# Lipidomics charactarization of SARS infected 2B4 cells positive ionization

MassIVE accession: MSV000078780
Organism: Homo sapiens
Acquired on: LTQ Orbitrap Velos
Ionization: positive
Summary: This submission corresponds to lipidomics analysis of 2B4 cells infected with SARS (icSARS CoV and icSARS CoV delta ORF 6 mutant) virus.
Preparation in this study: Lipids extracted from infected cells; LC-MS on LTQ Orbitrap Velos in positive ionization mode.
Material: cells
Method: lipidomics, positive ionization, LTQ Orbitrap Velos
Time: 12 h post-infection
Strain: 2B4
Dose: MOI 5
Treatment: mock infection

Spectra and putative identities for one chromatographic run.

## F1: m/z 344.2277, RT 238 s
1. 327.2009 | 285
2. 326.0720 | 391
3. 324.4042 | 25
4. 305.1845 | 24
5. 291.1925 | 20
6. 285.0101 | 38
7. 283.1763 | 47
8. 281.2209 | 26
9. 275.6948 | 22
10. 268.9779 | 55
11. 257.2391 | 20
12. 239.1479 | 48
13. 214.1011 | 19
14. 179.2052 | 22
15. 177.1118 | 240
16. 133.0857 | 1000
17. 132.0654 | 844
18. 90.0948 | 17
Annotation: Composition C14H34NO8+; not identified further.
Assigned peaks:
  133.0857: C6H13O3+
  177.1118: C8H17O4+
  239.1479: C10H23O6+
  327.2009: C14H31O8+ (NH3 lost)

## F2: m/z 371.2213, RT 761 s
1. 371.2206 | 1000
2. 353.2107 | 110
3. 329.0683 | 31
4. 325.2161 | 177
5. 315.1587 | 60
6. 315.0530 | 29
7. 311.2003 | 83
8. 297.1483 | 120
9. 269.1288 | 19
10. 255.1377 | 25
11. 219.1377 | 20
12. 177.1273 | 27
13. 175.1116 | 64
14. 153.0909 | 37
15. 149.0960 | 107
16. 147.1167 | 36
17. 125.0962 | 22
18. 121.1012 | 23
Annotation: Composition C23H31O4+; not identified further.
Assigned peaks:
  121.1012: C9H13+
  125.0962: C8H13O+
  147.1167: C11H15+
  149.0960: C10H13O+
  153.0909: C9H13O2+
  175.1116: C12H15O+
  177.1273: C12H17O+
  219.1377: C14H19O2+
  255.1377: C17H19O2+
  297.1483: C19H21O3+ (C4H10O lost)
  311.2003: C21H27O2+ (C2H4O2 lost)
  315.1587: C19H23O4+ (C4H8 lost)
  325.2161: C22H29O2+ (CH2O2 lost)
  353.2107: C23H29O3+ (H2O lost)
  371.2206: C23H31O4+ precursor

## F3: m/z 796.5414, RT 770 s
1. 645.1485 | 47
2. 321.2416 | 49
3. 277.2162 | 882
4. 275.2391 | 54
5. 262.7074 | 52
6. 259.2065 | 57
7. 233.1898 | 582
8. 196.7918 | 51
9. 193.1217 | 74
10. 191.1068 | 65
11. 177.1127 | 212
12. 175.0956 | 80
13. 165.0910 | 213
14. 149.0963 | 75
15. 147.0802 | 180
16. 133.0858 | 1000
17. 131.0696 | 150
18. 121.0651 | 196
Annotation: Likely formula C40H74O14 ([M+NH4]+, ion C40H78NO14+).
Possible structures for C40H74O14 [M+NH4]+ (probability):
  Triton X-100.13, CC(C)(C)CC(C)(C)c1ccc(OCCOCCOCCOCCOCCOCCOCCOCCOCCOCCOCCOCCOCCO)cc1, p=0.46
  CCCCCCCCc1ccc(OCCOCCOCCOCCOCCOCCOCCOCCOCCOCCOCCOCCOCCO)cc1, p=0.13
  not listed, p=0.41
Assigned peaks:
  121.0651: C8H9O+
  131.0696: C6H11O3+
  133.0858: C6H13O3+
  147.0802: C10H11O+
  149.0963: C10H13O+
  165.0910: C10H13O2+
  175.0956: C8H15O4+
  177.1127: C8H17O4+
  191.1068: C12H15O2+
  193.1217: C12H17O2+
  233.1898: C16H25O+
  259.2065: C18H27O+
  277.2162: C18H29O2+
  321.2416: C20H33O3+

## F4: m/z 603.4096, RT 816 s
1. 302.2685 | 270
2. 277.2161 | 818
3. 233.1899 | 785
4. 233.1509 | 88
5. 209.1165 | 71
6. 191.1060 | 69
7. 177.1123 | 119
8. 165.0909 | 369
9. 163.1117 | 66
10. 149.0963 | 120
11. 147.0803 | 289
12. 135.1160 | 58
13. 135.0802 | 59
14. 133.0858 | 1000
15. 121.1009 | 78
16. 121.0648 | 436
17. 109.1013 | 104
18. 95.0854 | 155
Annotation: Composition C32H59O10+; not identified further.
Assigned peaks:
  95.0854: C7H11+
  109.1013: C8H13+
  121.0648: C8H9O+
  121.1009: C9H13+
  133.0858: C6H13O3+
  135.0802: C9H11O+
  135.1160: C10H15+
  147.0803: C10H11O+
  149.0963: C10H13O+
  163.1117: C11H15O+
  165.0909: C10H13O2+
  177.1123: C8H17O4+
  191.1060: C12H15O2+
  209.1165: C12H17O3+
  233.1899: C16H25O+
  277.2161: C18H29O2+

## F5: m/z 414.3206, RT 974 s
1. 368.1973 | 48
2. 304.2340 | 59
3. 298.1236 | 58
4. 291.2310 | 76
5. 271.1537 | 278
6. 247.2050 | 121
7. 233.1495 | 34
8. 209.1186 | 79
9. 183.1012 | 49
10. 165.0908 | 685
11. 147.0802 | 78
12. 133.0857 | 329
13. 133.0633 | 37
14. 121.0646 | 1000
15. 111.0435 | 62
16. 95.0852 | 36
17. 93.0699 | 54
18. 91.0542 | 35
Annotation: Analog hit: MG 18:3 | [M+NH4]+ | delta +44.0262 | +C2H4O. 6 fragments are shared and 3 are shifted. Ion C23H44NO5+, neutral C23H40O5. Treat the relationship as a lead only.
Assigned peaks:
  93.0699: C7H9+
  121.0646: C8H9O+
  147.0802: C10H11O+
  165.0908: C10H13O2+
  183.1012: C10H15O3+
  271.1537: C14H23O5+

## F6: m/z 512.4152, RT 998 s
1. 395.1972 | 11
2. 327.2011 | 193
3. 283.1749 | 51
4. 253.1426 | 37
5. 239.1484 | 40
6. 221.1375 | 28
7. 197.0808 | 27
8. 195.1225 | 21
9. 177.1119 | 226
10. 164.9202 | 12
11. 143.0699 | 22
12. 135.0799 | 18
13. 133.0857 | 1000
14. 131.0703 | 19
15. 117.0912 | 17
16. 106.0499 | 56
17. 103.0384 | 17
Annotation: Likely formula C26H54O8 ([M+NH4]+, ion C26H58NO8+).
Possible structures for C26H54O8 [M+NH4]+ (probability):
  Dodecylheptaglycol, CCCCCCCCCCCCOCCOCCOCCOCCOCCOCCOCCO, p=0.33
  CCCCCCCCCCC(C)OCCOCCOCCOCCOCCOCCOCCO (in silico), p=0.04
  CCCCCCCC(CCCC)OCCOCCOCCOCCOCCOCCOCCO, p=0.04
  not listed, p=0.59
Assigned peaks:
  133.0857: C6H13O3+
  177.1119: C8H17O4+
  239.1484: C10H23O6+
  283.1749: C12H27O7+
  327.2011: C14H31O8+

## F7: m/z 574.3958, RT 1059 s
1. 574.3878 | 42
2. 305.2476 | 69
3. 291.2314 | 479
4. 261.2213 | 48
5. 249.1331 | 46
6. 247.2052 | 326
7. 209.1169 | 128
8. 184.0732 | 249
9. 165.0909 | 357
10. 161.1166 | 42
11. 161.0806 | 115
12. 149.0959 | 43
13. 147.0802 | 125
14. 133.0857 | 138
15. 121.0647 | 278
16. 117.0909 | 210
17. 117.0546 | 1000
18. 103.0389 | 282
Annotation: Likely formula C30H52O9 ([M+NH4]+, ion C30H56NO9+).
Possible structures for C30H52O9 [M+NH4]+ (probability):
  CCCCCCCCCc1ccc(OCCOCCOCCOCCOCCOCCOCC(=O)OC)cc1, p=0.43
  CCCCCCCCCc1ccc(OCCOCCOCCOCCOCCOCCOCCC(=O)O)cc1, p=0.14
  not listed, p=0.43
Assigned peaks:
  103.0389: C4H7O3+
  117.0546: C5H9O3+
  117.0909: C6H13O2+
  121.0647: C8H9O+
  133.0857: C6H13O3+
  147.0802: C10H11O+
  149.0959: C10H13O+
  161.0806: C7H13O4+
  161.1166: C8H17O3+
  165.0909: C10H13O2+
  184.0732: C9H12O4+•
  209.1169: C12H17O3+
  247.2052: C17H27O+
  249.1331: C11H21O6+
  261.2213: C18H29O+
  291.2314: C19H31O2+
  305.2476: C20H33O2+
  574.3878: C30H56NO9+ precursor

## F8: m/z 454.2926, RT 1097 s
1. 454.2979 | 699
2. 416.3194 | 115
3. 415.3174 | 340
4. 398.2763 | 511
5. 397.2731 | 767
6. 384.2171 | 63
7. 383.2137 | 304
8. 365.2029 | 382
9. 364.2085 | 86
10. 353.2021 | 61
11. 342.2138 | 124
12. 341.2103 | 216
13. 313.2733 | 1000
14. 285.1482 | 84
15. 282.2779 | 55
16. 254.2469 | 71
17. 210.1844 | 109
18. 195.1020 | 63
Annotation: [M+H]+ of LPE 16:0, C21H44NO7P (rule-based lipid annotation).
Assigned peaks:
  195.1020: C11H15O3+
  210.1844: C13H24NO+
  254.2469: C16H32NO+
  282.2779: C18H36NO+
  313.2733: C19H37O3+
  341.2103: C18H32NO3P+•
  454.2979: C21H45NO7P+ precursor

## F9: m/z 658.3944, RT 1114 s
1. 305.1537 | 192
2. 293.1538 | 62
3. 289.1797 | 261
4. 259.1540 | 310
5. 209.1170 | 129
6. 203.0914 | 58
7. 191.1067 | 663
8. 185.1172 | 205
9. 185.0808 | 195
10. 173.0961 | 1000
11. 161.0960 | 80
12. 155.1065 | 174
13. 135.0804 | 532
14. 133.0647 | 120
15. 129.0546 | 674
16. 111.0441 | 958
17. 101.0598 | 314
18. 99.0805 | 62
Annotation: Likely formula C37H52O9 ([M+NH4]+, ion C37H56NO9+).
Assigned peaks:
  99.0805: C6H11O+
  101.0598: C5H9O2+
  111.0441: C6H7O2+
  129.0546: C6H9O3+
  133.0647: C9H9O+
  135.0804: C9H11O+
  155.1065: C9H15O2+
  161.0960: C11H13O+
  173.0961: C12H13O+
  185.0808: C9H13O4+
  185.1172: C10H17O3+
  191.1067: C12H15O2+
  203.0914: C9H15O5+
  209.1170: C12H17O3+
  259.1540: C13H23O5+
  289.1797: C18H25O3+
  293.1538: C20H21O2+
  305.1537: C21H21O2+

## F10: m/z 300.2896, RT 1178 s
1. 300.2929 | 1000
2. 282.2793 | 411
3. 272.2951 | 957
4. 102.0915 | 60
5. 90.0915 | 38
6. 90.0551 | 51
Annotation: Likely formula C18H37NO2 ([M+H]+, ion C18H38NO2+).
Assigned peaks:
  90.0551: C3H8NO2+
  102.0915: C5H12NO+
  272.2951: C17H38NO+ (CO lost)
  282.2793: C18H36NO+ (H2O lost)
  300.2929: C18H38NO2+ precursor

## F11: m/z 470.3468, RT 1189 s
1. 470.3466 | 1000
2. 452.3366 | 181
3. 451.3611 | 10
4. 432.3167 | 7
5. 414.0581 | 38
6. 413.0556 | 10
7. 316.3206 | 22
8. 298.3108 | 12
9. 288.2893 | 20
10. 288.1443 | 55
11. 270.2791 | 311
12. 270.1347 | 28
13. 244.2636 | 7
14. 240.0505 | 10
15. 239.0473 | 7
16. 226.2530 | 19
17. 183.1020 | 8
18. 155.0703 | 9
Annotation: Formula only (level 4): C26H47NO6, [M+H]+.
Assigned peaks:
  226.2530: C15H32N+
  270.2791: C17H36NO+
  288.1443: C13H22NO6+
  288.2893: C17H38NO2+
  316.3206: C19H42NO2+
  452.3366: C26H46NO5+ (H2O lost)
  470.3466: C26H48NO6+ precursor

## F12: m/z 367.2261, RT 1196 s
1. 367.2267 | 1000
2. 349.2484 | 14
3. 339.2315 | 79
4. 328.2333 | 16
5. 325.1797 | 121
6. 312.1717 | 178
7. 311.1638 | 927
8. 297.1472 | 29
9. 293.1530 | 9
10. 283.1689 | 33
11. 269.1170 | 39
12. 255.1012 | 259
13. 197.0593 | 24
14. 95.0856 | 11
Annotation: Tentative composition C24H31O3+. This ion alone may not settle the call.
Assigned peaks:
  255.1012: C16H15O3+
  269.1170: C17H17O3+ (C7H14 lost)
  311.1638: C20H23O3+ (C4H8 lost)
  312.1717: C20H24O3+•
  325.1797: C21H25O3+ (C3H6 lost)
  339.2315: C23H31O2+ (CO lost)
  367.2267: C24H31O3+ precursor

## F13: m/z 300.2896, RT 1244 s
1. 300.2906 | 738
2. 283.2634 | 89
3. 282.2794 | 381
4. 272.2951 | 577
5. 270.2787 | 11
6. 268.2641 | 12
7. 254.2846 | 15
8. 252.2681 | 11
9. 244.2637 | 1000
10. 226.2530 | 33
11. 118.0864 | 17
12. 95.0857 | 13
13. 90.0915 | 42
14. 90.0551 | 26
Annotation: Likely formula C18H37NO2 ([M+H]+, ion C18H38NO2+).
Assigned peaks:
  90.0915: C4H12NO+
  244.2637: C15H34NO+ (C3H4O lost)
  272.2951: C17H38NO+ (CO lost)
  282.2794: C18H36NO+ (H2O lost)
  283.2634: C18H35O2+ (NH3 lost)
  300.2906: C18H38NO2+ precursor

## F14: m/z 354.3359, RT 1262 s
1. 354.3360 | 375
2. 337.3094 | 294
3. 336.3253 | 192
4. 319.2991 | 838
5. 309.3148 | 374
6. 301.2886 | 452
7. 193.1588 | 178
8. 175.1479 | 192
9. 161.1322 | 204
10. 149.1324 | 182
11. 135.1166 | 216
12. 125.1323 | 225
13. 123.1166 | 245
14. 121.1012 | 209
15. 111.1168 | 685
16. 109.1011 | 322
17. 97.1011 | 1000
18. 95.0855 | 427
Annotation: Likely formula C22H43NO2 ([M+H]+, ion C22H44NO2+).
Assigned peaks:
  95.0855: C7H11+
  97.1011: C7H13+
  109.1011: C8H13+
  111.1168: C8H15+
  121.1012: C9H13+
  123.1166: C9H15+
  125.1323: C9H17+
  135.1166: C10H15+
  149.1324: C11H17+
  161.1322: C12H17+
  175.1479: C13H19+
  193.1588: C13H21O+
  301.2886: C22H37+ (2 H2O + NH3 lost)
  309.3148: C21H41O+ (CH3NO lost)
  319.2991: C22H39O+ (H2O + NH3 lost)
  336.3253: C22H42NO+ (H2O lost)
  337.3094: C22H41O2+ (NH3 lost)
  354.3360: C22H44NO2+ precursor

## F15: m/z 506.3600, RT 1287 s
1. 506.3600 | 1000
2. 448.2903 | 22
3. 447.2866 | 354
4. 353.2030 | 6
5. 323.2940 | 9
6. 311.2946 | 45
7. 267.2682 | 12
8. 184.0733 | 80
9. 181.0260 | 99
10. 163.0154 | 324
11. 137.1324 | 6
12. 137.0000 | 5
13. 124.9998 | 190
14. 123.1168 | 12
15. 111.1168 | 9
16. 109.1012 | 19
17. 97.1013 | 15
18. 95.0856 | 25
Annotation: [M+H]+ of LPC O-18:2, C26H52NO6P; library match, given at the level the spectrum supports. The chain is known only by its carbons and double bonds.
Assigned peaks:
  124.9998: C2H6O4P+
  163.0154: C5H8O4P+
  181.0260: C5H10O5P+
  184.0733: C5H15NO4P+
  447.2866: C23H44O6P+ (C3H9N lost)
  506.3600: C26H53NO6P+ precursor

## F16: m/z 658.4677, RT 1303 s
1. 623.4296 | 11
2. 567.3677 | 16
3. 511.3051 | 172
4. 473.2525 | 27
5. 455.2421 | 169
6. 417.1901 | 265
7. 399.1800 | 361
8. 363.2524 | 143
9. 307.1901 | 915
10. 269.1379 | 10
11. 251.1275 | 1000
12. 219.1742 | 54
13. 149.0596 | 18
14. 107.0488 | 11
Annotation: Likely formula C39H60O7 ([M+NH4]+, ion C39H64NO7+).
Possible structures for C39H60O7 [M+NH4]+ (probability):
  CC(CO)(COC(=O)CCc1cc(C(C)(C)C)c(O)c(C(C)(C)C)c1)COC(=O)CCc1cc(C(C)(C)C)c(O)c(C(C)(C)C)c1 (in silico), p=0.16
  not listed, p=0.84
Assigned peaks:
  219.1742: C15H23O+
  251.1275: C14H19O4+
  307.1901: C18H27O4+
  363.2524: C22H35O4+
  417.1901: C23H29O7+

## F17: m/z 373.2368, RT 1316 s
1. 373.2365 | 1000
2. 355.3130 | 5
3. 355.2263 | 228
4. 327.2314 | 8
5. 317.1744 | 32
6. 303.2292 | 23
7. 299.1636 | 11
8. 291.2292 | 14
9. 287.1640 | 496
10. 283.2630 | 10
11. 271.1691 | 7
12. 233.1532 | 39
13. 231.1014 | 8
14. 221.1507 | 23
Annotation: Composition C23H33O4+; not identified further.
Assigned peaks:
  233.1532: C15H21O2+
  287.1640: C18H23O3+ (C5H10O lost)
  317.1744: C19H25O4+ (C4H8 lost)
  355.2263: C23H31O3+ (H2O lost)
  373.2365: C23H33O4+ precursor

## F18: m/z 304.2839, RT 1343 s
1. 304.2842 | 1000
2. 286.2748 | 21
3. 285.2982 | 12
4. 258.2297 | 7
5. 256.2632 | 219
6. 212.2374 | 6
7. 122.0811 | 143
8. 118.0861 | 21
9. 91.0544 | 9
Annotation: Composition C17H38NO3+; not identified further.
Assigned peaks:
  91.0544: C7H7+
  118.0861: C5H12NO2+
  122.0811: C4H12NO3+
  256.2632: C16H34NO+ (CH4O2 lost)
  286.2748: C17H36NO2+ (H2O lost)
  304.2842: C17H38NO3+ precursor

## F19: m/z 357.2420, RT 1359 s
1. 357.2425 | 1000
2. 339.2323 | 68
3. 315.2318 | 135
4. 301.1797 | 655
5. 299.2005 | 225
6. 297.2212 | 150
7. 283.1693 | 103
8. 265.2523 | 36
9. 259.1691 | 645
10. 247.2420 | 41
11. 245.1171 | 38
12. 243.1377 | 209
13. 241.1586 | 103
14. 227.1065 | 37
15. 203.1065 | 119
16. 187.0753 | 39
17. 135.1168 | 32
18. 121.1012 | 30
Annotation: Composition C23H33O3+; not identified further.
Assigned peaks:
  121.1012: C9H13+
  135.1168: C10H15+
  187.0753: C12H11O2+
  203.1065: C13H15O2+
  227.1065: C15H15O2+
  241.1586: C17H21O+
  243.1377: C16H19O2+
  245.1171: C15H17O3+
  259.1691: C17H23O2+ (C6H10O lost)
  283.1693: C19H23O2+ (C4H10O lost)
  297.2212: C21H29O+ (C2H4O2 lost)
  299.2005: C20H27O2+ (C3H6O lost)
  301.1797: C19H25O3+ (C4H8 lost)
  315.2318: C21H31O2+ (C2H2O lost)
  339.2323: C23H31O2+ (H2O lost)
  357.2425: C23H33O3+ precursor

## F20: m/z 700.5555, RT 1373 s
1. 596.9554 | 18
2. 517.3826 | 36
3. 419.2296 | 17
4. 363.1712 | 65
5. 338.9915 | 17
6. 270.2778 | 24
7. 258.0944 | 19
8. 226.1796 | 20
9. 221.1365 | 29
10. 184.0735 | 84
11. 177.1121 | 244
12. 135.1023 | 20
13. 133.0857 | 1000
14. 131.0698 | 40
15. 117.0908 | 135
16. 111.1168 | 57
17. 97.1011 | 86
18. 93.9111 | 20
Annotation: Likely formula C36H74O11 ([M+NH4]+, ion C36H78NO11+).
Possible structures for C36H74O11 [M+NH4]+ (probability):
  CCCCCCCCCCCCCCCCOCCOCCOCCOCCOCCOCCOCCOCCOCCOCCO, p=0.50
  not listed, p=0.50
Assigned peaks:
  97.1011: C7H13+
  111.1168: C8H15+
  117.0908: C6H13O2+
  131.0698: C6H11O3+
  133.0857: C6H13O3+
  177.1121: C8H17O4+
